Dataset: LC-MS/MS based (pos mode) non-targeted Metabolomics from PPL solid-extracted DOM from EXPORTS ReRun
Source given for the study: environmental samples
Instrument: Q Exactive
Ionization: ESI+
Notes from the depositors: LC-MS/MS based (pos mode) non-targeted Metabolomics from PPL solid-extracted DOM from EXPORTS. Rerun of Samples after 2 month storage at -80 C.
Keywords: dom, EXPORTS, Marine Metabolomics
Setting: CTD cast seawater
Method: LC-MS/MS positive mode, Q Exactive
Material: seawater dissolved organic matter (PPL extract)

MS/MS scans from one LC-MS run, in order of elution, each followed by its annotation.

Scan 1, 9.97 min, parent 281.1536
119.0859 | 33 / 133.0645 | 44 <C9H9O+ (loss of C10H12O)> / 175.0754 | 1000 <C11H11O2+ (loss of C8H10)> / 235.1110 | 73 / 248.1203 | 43 / 263.1430 | 761 <C19H19O+ (loss of H2O)> / 281.1537 | 240 <C19H21O2+ (precursor)>
Annotation: Likely formula C19H20O2 ([M+H]+, ion C19H21O2+).

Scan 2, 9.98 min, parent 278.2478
67.0548 | 709 <C5H7+> / 69.0703 | 161 <C5H9+> / 81.0704 | 1000 <C6H9+ (loss of C12H23NO)> / 83.0859 | 157 <C6H11+ (loss of C12H21NO)> / 93.0704 | 398 <C7H9+ (loss of C11H23NO)> / 95.0859 | 923 <C7H11+ (loss of C11H21NO)> / 107.0859 | 302 <C8H11+ (loss of C10H21NO)> / 109.1015 | 473 <C8H13+ (loss of C10H19NO)> / 121.1017 | 277 <C9H13+ (loss of C9H19NO)> / 123.1169 | 205 <C9H15+ (loss of C9H17NO)> / 135.1169 | 235 <C10H15+ (loss of C8H17NO)> / 149.1323 | 188 <C11H17+ (loss of C7H15NO)> / 159.1169 | 138 / 163.1481 | 195 <C12H19+ (loss of C6H13NO)> / 173.1323 | 156 / 216.9260 | 285 / 243.2106 | 294 <C18H27+ (loss of H2O + NH3)> / 261.2217 | 370 <C18H29O+ (loss of NH3)>
Annotation: Composition C18H32NO+; not identified further.

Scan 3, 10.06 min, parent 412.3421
57.0706 | 101 <C4H9+> / 74.0970 | 1000 <C4H12N+> / 218.8690 | 101
Annotation: Composition C24H46NO4+; not identified further.

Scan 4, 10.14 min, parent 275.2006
57.0706 | 416 <C4H9+> / 145.0647 | 121 <C10H9O+ (loss of C8H18O)> / 163.0754 | 943 <C10H11O2+ (loss of C8H16)> / 219.1380 | 1000 <C14H19O2+ (loss of C4H8)> / 275.2008 | 423 <C18H27O2+ (precursor)>
Annotation: Likely formula C18H26O2 ([M+H]+, ion C18H27O2+).
Structure candidates for C18H26O2 [M+H]+, most likely first: 4-(3,5-ditert-butyl-4-hydroxyphenyl)but-3-en-2-one, CC(=O)C=Cc1cc(C(C)(C)C)c(O)c(C(C)(C)C)c1, p=20% | 3-(3,5-ditert-butyl-4-hydroxyphenyl)-2-methylprop-2-enal, CC(C=O)=Cc1cc(C(C)(C)C)c(O)c(C(C)(C)C)c1, p=15% | other, p=65%

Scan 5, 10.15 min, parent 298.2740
57.0705 | 1000 <C4H9+> / 67.0547 | 563 <C5H7+> / 69.0705 | 692 <C5H9+> / 71.0860 | 993 <C5H11+> / 74.0969 | 934 / 81.0703 | 899 <C6H9+> / 83.0855 | 514 <C6H11+> / 85.1019 | 423 <C6H13+> / 95.0859 | 655 <C7H11+> / 97.1015 | 556 <C7H13+> / 109.1016 | 751 <C8H13+ (loss of C10H23NO2)> / 123.1174 | 472 <C9H15+ (loss of C9H21NO2)> / 133.1007 | 562 <C10H13+ (loss of C8H23NO2)> / 141.1274 | 350 <C9H17O+ (loss of C9H19NO)> / 245.2262 | 389 <C18H29+ (loss of 2 H2O + NH3)> / 263.2367 | 602 / 284.0317 | 817 / 294.0811 | 292
Annotation: Composition C18H36NO2+; not identified further. Class: Fatty Acyls.

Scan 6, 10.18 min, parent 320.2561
57.0705 | 98 <C4H9+> / 74.0970 | 1000 <C4H12N+> / 113.9642 | 34 / 153.8401 | 32 / 264.0096 | 45 / 266.1323 | 35 / 271.1709 | 32 / 303.3073 | 38 / 303.3402 | 46 / 320.2562 | 594 <C18H35NNaO2+ (precursor)>
Annotation: Composition C18H35NNaO2+; not identified further. Another ion of the same compound would help confirm this.

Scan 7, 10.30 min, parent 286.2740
57.0706 | 131 <C4H9+> / 62.0607 | 1000 <C2H8NO+> / 71.0861 | 68 <C5H11+> / 106.9203 | 48 / 188.0696 | 49 / 193.7758 | 50 / 268.9032 | 51 / 269.2468 | 103 / 286.2733 | 83 <C17H36NO2+ (precursor)>
Annotation: NAE 15:0, C17H35NO2, [M+H]+; N-acylethanolamine by its class-specific fragments.

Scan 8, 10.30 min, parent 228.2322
55.0550 | 9 <C4H7+ (loss of C10H23NO)> / 57.0706 | 103 <C4H9+ (loss of C10H21NO)> / 69.0705 | 22 <C5H9+ (loss of C9H21NO)> / 71.0497 | 9 <C4H7O+ (loss of C10H23N)> / 71.0862 | 39 <C5H11+ (loss of C9H19NO)> / 74.0606 | 52 <C3H8NO+ (loss of C11H22)> / 81.0704 | 6 / 83.0860 | 13 <C6H11+ (loss of C8H19NO)> / 85.1017 | 16 <C6H13+ (loss of C8H17NO)> / 88.0762 | 192 <C4H10NO+ (loss of C10H20)> / 95.0860 | 6 / 97.1017 | 7 / 100.0760 | 10 <C5H10NO+ (loss of C9H20)> / 102.0917 | 104 <C5H12NO+ (loss of C9H18)> / 116.1073 | 31 <C6H14NO+ (loss of C8H16)> / 130.1227 | 12 <C7H16NO+ (loss of C7H14)> / 144.1386 | 7 / 228.2321 | 1000 <C14H30NO+ (precursor)>
Annotation: [M+H]+ of C14H29NO: Tetradecanamide, CCCCCCCCCCCCCC(N)=O, or an isomer much like it.
Structure candidates for C14H29NO [M+H]+, most likely first: Tetradecanamide, CCCCCCCCCCCCCC(N)=O, p=93% | other, p=7%

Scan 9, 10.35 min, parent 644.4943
57.0705 | 106 <C4H9+> / 74.0971 | 497 / 77.9874 | 49 / 87.0446 | 74 <C4H7O2+> / 89.0602 | 1000 <C4H9O2+> / 107.0182 | 60 / 127.1452 | 45 / 133.0860 | 432 <C6H13O3+> / 177.1112 | 95 / 300.9168 | 47 / 354.3905 | 54
Annotation: Composition C32H70NO11+; not identified further. Class: Organooxygen compounds.

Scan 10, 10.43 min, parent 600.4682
57.0706 | 314 <C4H9+> / 71.0862 | 259 <C5H11+> / 73.0655 | 79 <C4H9O+> / 74.0970 | 87 / 85.1017 | 185 <C6H13+> / 87.0445 | 49 <C4H7O2+> / 89.0602 | 1000 <C4H9O2+> / 99.1172 | 32 / 117.0911 | 51 <C6H13O2+> / 133.0860 | 380 <C6H13O3+> / 177.1123 | 79 <C8H17O4+> / 217.0064 | 40 / 217.0335 | 39
Annotation: Composition C30H66NO10+; not identified further.

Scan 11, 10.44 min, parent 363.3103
57.0704 | 91 <C4H9+> / 71.0859 | 64 <C5H11+> / 80.9480 | 37 / 85.1015 | 42 <C6H13+> / 89.0602 | 1000 / 107.0704 | 73 <C4H11O3+> / 133.0860 | 274 / 151.0961 | 66 <C6H15O4+> / 195.1227 | 192 <C8H19O5+ (loss of C12H24)> / 217.2446 | 157 / 261.1849 | 261
Annotation: Likely formula C20H42O5 ([M+H]+, ion C20H43O5+).
Structure candidates for C20H42O5 [M+H]+, most likely first: 3,6,9,12-Tetraoxatetracosan-1-ol, CCCCCCCCCCCCOCCOCCOCCOCCO, p=30% | 2-[2-[2-(2-dodecan-2-yloxyethoxy)ethoxy]ethoxy]ethanol, CCCCCCCCCCC(C)OCCOCCOCCOCCO, p=8% | other, p=62%

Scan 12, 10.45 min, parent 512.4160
57.0706 | 295 <C4H9+> / 71.0861 | 250 <C5H11+> / 73.0656 | 57 <C4H9O+> / 74.0970 | 311 / 85.1018 | 172 <C6H13+> / 87.0446 | 41 <C4H7O2+> / 89.0602 | 1000 <C4H9O2+> / 133.0860 | 384 <C6H13O3+> / 177.1122 | 90 <C8H17O4+> / 219.2356 | 30 / 327.2000 | 31
Annotation: Composition C26H58NO8+; not identified further.

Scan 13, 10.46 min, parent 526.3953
57.0706 | 481 <C4H9+> / 59.0498 | 148 <C3H7O+> / 71.0862 | 319 <C5H11+> / 73.0655 | 61 <C4H9O+> / 74.0970 | 1000 / 80.9484 | 120 / 85.1017 | 188 <C6H13+> / 87.0445 | 162 <C4H7O2+> / 89.0602 | 739 <C4H9O2+> / 103.0394 | 585 <C4H7O3+> / 103.0752 | 106 <C5H11O2+> / 107.0712 | 44 <C4H11O3+> / 131.0700 | 76 <C6H11O3+> / 133.0864 | 243 <C6H13O3+> / 177.1125 | 88 <C8H17O4+> / 303.3387 | 86 / 385.9445 | 58
Annotation: Composition C26H56NO9+; not identified further.

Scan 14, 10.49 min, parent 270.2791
57.0706 | 160 <C4H9+> / 60.0450 | 36 <C2H6NO+> / 71.0863 | 82 <C5H11+ (loss of C12H25NO)> / 88.0759 | 23 <C4H10NO+ (loss of C13H26)> / 102.0913 | 78 <C5H12NO+ (loss of C12H24)> / 158.1540 | 415 <C9H20NO+ (loss of C8H16)> / 202.9708 | 16 / 218.7600 | 75 / 270.2793 | 1000 <C17H36NO+ (precursor)>
Annotation: Likely formula C17H35NO ([M+H]+, ion C17H36NO+).
Structure candidates for C17H35NO [M+H]+, most likely first: N,N-bis(2-ethylhexyl)formamide, CCCCC(CC)CN(C=O)CC(CC)CCCC, p=28% | N,N-dioctylformamide, CCCCCCCCN(C=O)CCCCCCCC, p=6% | N-octylnonanamide, CCCCCCCCNC(=O)CCCCCCCC, p=4% | other, p=62%

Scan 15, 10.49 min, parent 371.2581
71.0496 | 55 <C4H7O+> / 74.0970 | 105 / 80.9483 | 60 / 133.1013 | 1000 <C10H13+> / 147.0792 | 31 / 151.1119 | 105 <C10H15O+> / 153.0909 | 175 <C9H13O2+> / 173.1324 | 174 <C13H17+ (loss of C11H18O3)> / 175.1116 | 148 <C12H15O+ (loss of C12H20O2)> / 175.1482 | 255 <C13H19+ (loss of C11H16O3)> / 229.1220 | 103 / 241.1588 | 312 <C17H21O+ (loss of C7H14O2)> / 283.2033 | 51 / 311.2006 | 36 / 329.2108 | 692 / 371.2573 | 94 <C24H35O3+ (precursor)>
Annotation: Composition C24H35O3+; not identified further.

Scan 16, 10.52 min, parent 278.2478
67.0549 | 731 <C5H7+> / 69.0706 | 168 <C5H9+> / 79.0548 | 194 <C6H7+ (loss of C12H25NO)> / 81.0704 | 1000 <C6H9+ (loss of C12H23NO)> / 83.0860 | 148 <C6H11+ (loss of C12H21NO)> / 93.0703 | 314 <C7H9+ (loss of C11H23NO)> / 95.0859 | 926 <C7H11+ (loss of C11H21NO)> / 107.0860 | 267 <C8H11+ (loss of C10H21NO)> / 109.1015 | 497 <C8H13+ (loss of C10H19NO)> / 121.1015 | 295 <C9H13+ (loss of C9H19NO)> / 123.1169 | 262 <C9H15+ (loss of C9H17NO)> / 135.1167 | 266 <C10H15+ (loss of C8H17NO)> / 149.1328 | 182 <C11H17+ (loss of C7H15NO)> / 163.1481 | 187 <C12H19+ (loss of C6H13NO)> / 173.1325 | 144 / 243.2109 | 235 <C18H27+ (loss of H2O + NH3)> / 261.2211 | 359 <C18H29O+ (loss of NH3)> / 278.2498 | 144 <C18H32NO+ (precursor)>
Annotation: Composition C18H32NO+; not identified further.

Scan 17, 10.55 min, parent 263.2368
57.0706 | 152 <C4H9+> / 67.0549 | 706 <C5H7+ (loss of C13H24O)> / 69.0705 | 156 <C5H9+ (loss of C13H22O)> / 79.0548 | 136 <C6H7+ (loss of C12H24O)> / 81.0704 | 1000 <C6H9+ (loss of C12H22O)> / 83.0861 | 155 <C6H11+ (loss of C12H20O)> / 93.0704 | 197 <C7H9+ (loss of C11H22O)> / 95.0860 | 938 <C7H11+ (loss of C11H20O)> / 107.0859 | 146 <C8H11+ (loss of C10H20O)> / 109.1015 | 549 <C8H13+ (loss of C10H18O)> / 121.1014 | 169 <C9H13+ (loss of C9H18O)> / 123.1170 | 259 <C9H15+ (loss of C9H16O)> / 133.1013 | 165 <C10H13+ (loss of C8H18O)> / 135.1169 | 119 <C10H15+ (loss of C8H16O)> / 147.1169 | 122 <C11H15+ (loss of C7H16O)> / 161.1326 | 120 <C12H17+ (loss of C6H14O)> / 245.2263 | 244 <C18H29+ (loss of H2O)> / 263.2368 | 541 <C18H31O+ (precursor)>
Annotation: Composition C18H31O+; not identified further.

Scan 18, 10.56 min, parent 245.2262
67.0549 | 208 <C5H7+ (loss of C13H22)> / 81.0704 | 324 <C6H9+ (loss of C12H20)> / 91.0547 | 218 <C7H7+ (loss of C11H22)> / 93.0703 | 271 <C7H9+ (loss of C11H20)> / 95.0860 | 361 <C7H11+ (loss of C11H18)> / 105.0702 | 225 <C8H9+ (loss of C10H20)> / 107.0859 | 191 <C8H11+ (loss of C10H18)> / 109.1015 | 151 <C8H13+ (loss of C10H16)> / 119.0857 | 304 <C9H11+ (loss of C9H18)> / 121.1014 | 271 <C9H13+ (loss of C9H16)> / 133.1013 | 450 <C10H13+ (loss of C8H16)> / 135.1169 | 147 <C10H15+ (loss of C8H14)> / 147.1168 | 386 <C11H15+ (loss of C7H14)> / 149.1325 | 147 <C11H17+ (loss of C7H12)> / 161.1325 | 403 <C12H17+ (loss of C6H12)> / 163.1481 | 213 <C12H19+ (loss of C6H10)> / 175.1481 | 286 <C13H19+ (loss of C5H10)> / 245.2263 | 1000 <C18H29+ (precursor)>
Annotation: Composition C18H29+; not identified further.

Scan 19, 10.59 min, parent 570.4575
74.0970 | 69 / 87.0445 | 41 <C4H7O2+> / 89.0602 | 1000 <C4H9O2+> / 132.0551 | 33 / 133.0860 | 506 <C6H13O3+> / 177.1121 | 128 <C8H17O4+> / 371.2266 | 41
Annotation: Likely formula C29H60O9 ([M+NH4]+, ion C29H64NO9+). Class: Organooxygen compounds.
Structure candidates for C29H60O9 [M+NH4]+, most likely first: CCCCCCCCCCCC(C)OCCOCCOCCOCCOCCOCCOCCOCCO, p=26% | CCCCCCCCCCCCCOCCOCCOCCOCCOCCOCCOCCOCCO, p=14% | CCCCCCCCCCC(CC)OCCOCCOCCOCCOCCOCCOCCOCCO (in silico), p=4% | CCCCCCC(CCCCCC)OCCOCCOCCOCCOCCOCCOCCOCCO (in silico), p=3% | other, p=53%

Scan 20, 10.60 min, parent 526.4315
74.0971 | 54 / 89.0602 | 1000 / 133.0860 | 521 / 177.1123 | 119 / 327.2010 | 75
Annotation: Likely formula C27H56O8 ([M+NH4]+, ion C27H60NO8+). Class: Organooxygen compounds.
Structure candidates for C27H56O8 [M+NH4]+, most likely first: CCCCCCCCCCCCCOCCOCCOCCOCCOCCOCCOCCO, p=19% | CCCCCCCCCCCC(C)OCCOCCOCCOCCOCCOCCOCCO (in silico), p=10% | other, p=71%

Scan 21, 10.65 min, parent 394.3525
57.0705 | 41 <C4H9+> / 71.0862 | 33 / 89.0602 | 1000 / 107.0706 | 95 <C4H11O3+> / 133.0860 | 387 / 151.0965 | 68 <C6H15O4+> / 177.1120 | 57 / 195.1227 | 473 <C8H19O5+ (loss of C13H29N)>
Annotation: Likely formula C21H44O5 ([M+NH4]+, ion C21H48NO5+).
Structure candidates for C21H44O5 [M+NH4]+, most likely first: 2-[2-[2-(2-tridecoxyethoxy)ethoxy]ethoxy]ethanol, CCCCCCCCCCCCCOCCOCCOCCOCCO, p=13% | 2-[2-[2-(2-tridecan-7-yloxyethoxy)ethoxy]ethoxy]ethanol, CCCCCCC(CCCCCC)OCCOCCOCCOCCO, p=6% | CCCCCCCCCCCC(C)OCCOCCOCCOCCO (in silico), p=4% | other, p=77%

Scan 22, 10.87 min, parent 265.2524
55.0550 | 402 <C4H7+> / 57.0706 | 365 <C4H9+> / 67.0549 | 345 <C5H7+ (loss of C13H26O)> / 69.0705 | 1000 <C5H9+ (loss of C13H24O)> / 71.0862 | 205 <C5H11+ (loss of C13H22O)> / 81.0705 | 588 <C6H9+ (loss of C12H24O)> / 83.0861 | 936 <C6H11+ (loss of C12H22O)> / 93.0704 | 208 <C7H9+ (loss of C11H24O)> / 95.0861 | 660 <C7H11+ (loss of C11H22O)> / 97.1016 | 756 <C7H13+ (loss of C11H20O)> / 109.1016 | 421 <C8H13+ (loss of C10H20O)> / 111.1172 | 310 <C8H15+ (loss of C10H18O)> / 121.1014 | 344 <C9H13+ (loss of C9H20O)> / 135.1171 | 418 <C10H15+ (loss of C8H18O)> / 149.1327 | 228 <C11H17+ (loss of C7H16O)> / 218.9836 | 272 / 247.2418 | 332 <C18H31+ (loss of H2O)> / 265.2524 | 729 <C18H33O+ (precursor)>
Annotation: Likely formula C18H34O2 ([M+H-H2O]+, ion C18H33O+).

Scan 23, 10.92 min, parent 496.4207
57.0705 | 79 <C4H9+> / 71.0861 | 52 <C5H11+> / 74.0970 | 191 / 85.1020 | 48 <C6H13+> / 87.0450 | 33 / 89.0602 | 1000 / 133.0859 | 393 / 177.1118 | 106 / 217.2536 | 178 / 283.1762 | 79 <C12H27O7+> / 303.3275 | 51
Annotation: Likely formula C26H54O7 ([M+NH4]+, ion C26H58NO7+). Class: Organooxygen compounds.
Structure candidates for C26H54O7 [M+NH4]+, most likely first: 3,6,9,12,15,18-Hexaoxadotriacontan-1-ol, CCCCCCCCCCCCCCOCCOCCOCCOCCOCCOCCO, p=30% | CCCCCCCCCCCCC(C)OCCOCCOCCOCCOCCOCCO (in silico), p=7% | other, p=63%

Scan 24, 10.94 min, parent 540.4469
56.0501 | 32 / 57.0706 | 216 <C4H9+> / 71.0863 | 193 <C5H11+> / 73.0654 | 55 <C4H9O+> / 74.0970 | 504 / 83.0859 | 38 / 85.1018 | 115 <C6H13+> / 87.0444 | 53 <C4H7O2+> / 89.0602 | 1000 / 109.1017 | 48 <C8H13+> / 133.0860 | 467 / 154.1227 | 709 <C9H16NO+> / 171.1493 | 663 / 177.1122 | 97 / 217.9323 | 126 / 327.2005 | 33 / 418.3688 | 33 / 435.3937 | 67
Annotation: Composition C28H62NO8+; not identified further. Class: Organooxygen compounds.

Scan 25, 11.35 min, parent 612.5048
57.0705 | 334 <C4H9+> / 71.0862 | 315 <C5H11+> / 73.0654 | 87 <C4H9O+> / 74.0970 | 249 / 85.1018 | 260 <C6H13+> / 87.0446 | 52 <C4H7O2+> / 89.0602 | 1000 / 97.1020 | 61 <C7H13+> / 123.0834 | 38 / 133.0860 | 344 / 177.1126 | 60 / 234.0069 | 43 / 235.0764 | 45 / 278.7236 | 41
Annotation: Composition C32H70NO9+; not identified further.

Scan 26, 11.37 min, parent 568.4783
57.0706 | 350 <C4H9+> / 69.0704 | 49 <C5H9+> / 71.0863 | 273 <C5H11+> / 73.0654 | 69 <C4H9O+> / 74.0971 | 578 / 83.0857 | 36 / 85.1017 | 180 <C6H13+> / 89.0602 | 1000 / 97.1014 | 50 <C7H13+> / 99.1168 | 38 / 111.1170 | 31 / 117.0916 | 31 / 132.0551 | 314 / 133.0861 | 309 / 177.1124 | 99 / 303.3314 | 54
Annotation: Composition C30H66NO8+; not identified further.

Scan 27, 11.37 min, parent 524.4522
57.0707 | 334 <C4H9+> / 57.0736 | 74 / 71.0861 | 310 <C5H11+> / 73.0653 | 45 <C4H9O+> / 74.0970 | 627 / 81.9253 | 46 / 83.0862 | 58 <C6H11+> / 85.1014 | 179 <C6H13+> / 89.0602 | 1000 / 99.1172 | 62 <C7H15+> / 107.8920 | 43 / 116.0095 | 39 / 127.1483 | 43 <C9H19+> / 133.0861 | 319 / 155.1074 | 44 <C9H15O2+> / 177.1122 | 91 / 427.9182 | 44
Annotation: Composition C28H62NO7+; not identified further. Class: Organooxygen compounds.

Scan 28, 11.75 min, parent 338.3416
55.0549 | 471 <C4H7+> / 57.0706 | 754 <C4H9+> / 67.0549 | 235 <C5H7+> / 69.0705 | 1000 <C5H9+> / 71.0861 | 608 <C5H11+> / 81.0703 | 417 <C6H9+> / 83.0861 | 805 <C6H11+> / 95.0860 | 501 <C7H11+> / 97.1016 | 766 <C7H13+> / 100.0760 | 266 <C5H10NO+> / 109.1016 | 257 <C8H13+> / 111.1172 | 277 <C8H15+> / 114.0916 | 246 <C6H12NO+> / 121.1015 | 260 <C9H13+> / 135.1170 | 331 <C10H15+> / 149.1328 | 232 <C11H17+ (loss of C11H27NO)> / 303.3040 | 235 / 338.3421 | 270 <C22H44NO+ (precursor)>
Annotation: FA 22:1 amide, C22H43NO, [M+H]+ (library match).

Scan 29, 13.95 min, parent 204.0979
72.0450 | 335 <C3H6NO+ (loss of C4H8N2O3)> / 73.0290 | 627 <C3H5O2+ (loss of C4H9N3O2)> / 86.0716 | 28 <C3H8N3+ (loss of C4H6O4)> / 90.0555 | 350 <C3H8NO2+ (loss of C4H6N2O2)> / 90.9770 | 48 / 112.0871 | 24 / 115.0503 | 21 / 132.0768 | 184 <C4H10N3O2+ (loss of C3H4O2)> / 158.0925 | 62 <C6H12N3O2+ (loss of CH2O2)> / 204.0979 | 1000 <C7H14N3O4+ (precursor)>
Annotation: Ion formula probably C7H14N3O4+.
